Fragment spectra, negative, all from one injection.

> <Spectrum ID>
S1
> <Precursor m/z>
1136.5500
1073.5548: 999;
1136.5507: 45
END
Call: Unassigned. Energy setting: 27.5.

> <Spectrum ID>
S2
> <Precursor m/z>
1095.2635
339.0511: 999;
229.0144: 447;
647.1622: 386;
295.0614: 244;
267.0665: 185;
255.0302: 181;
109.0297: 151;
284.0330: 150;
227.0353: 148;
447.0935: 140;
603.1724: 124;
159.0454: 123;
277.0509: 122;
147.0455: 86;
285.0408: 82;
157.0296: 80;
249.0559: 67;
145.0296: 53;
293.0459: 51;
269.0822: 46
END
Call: Unassigned. Energy setting: 27.5.

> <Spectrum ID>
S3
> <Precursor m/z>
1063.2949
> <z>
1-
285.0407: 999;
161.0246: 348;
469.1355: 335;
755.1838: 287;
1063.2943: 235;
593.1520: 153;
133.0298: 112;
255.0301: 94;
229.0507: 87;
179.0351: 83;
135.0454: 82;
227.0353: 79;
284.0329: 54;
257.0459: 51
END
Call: Ion C48H55O27-, likely [M-H]- of C48H56O27; structure open. Class: Flavonoids. Energy setting: 27.5.
Peak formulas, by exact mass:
- 133.0298 = C8H5O2-
- 135.0454 = C8H7O2-
- 161.0246 = C9H5O3-
- 179.0351 = C9H7O4-
- 227.0353 = C13H7O4-
- 229.0507 = C13H9O4-
- 257.0459 = C14H9O5-
- 285.0407 = C15H9O6-
- 469.1355 = C21H25O12-
- 593.1520 = C27H29O15-
- 755.1838 = C36H35O18-
- 1063.2943 = C48H55O27- (precursor)

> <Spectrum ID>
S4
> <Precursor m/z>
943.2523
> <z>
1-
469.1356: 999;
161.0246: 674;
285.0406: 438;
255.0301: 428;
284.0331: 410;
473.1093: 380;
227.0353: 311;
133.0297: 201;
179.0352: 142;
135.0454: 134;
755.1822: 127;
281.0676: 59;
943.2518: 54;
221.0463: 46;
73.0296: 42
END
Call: Ion formula C44H47O23-; adduct and structure open. Class: Flavonoids. Energy setting: 27.5.
Peak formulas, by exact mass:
- 73.0296 = C3H5O2-
- 133.0297 = C8H5O2-
- 135.0454 = C8H7O2-
- 161.0246 = C9H5O3-
- 179.0352 = C9H7O4-
- 221.0463 = C11H9O5-
- 227.0353 = C13H7O4-
- 281.0676 = C13H13O7-
- 284.0331 = C15H8O6-•
- 285.0406 = C15H9O6-
- 469.1356 = C21H25O12-
- 473.1093 = C23H21O11-
- 755.1822 = C36H35O18- loss of C8H12O5
- 943.2518 = C44H47O23- (precursor)

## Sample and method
Organism listed for the study: Clematis chinensis
Instrument: Q Exactive
Dataset: Reference metabolome of Clematis chinensis, several tissues, redundant spectra removed
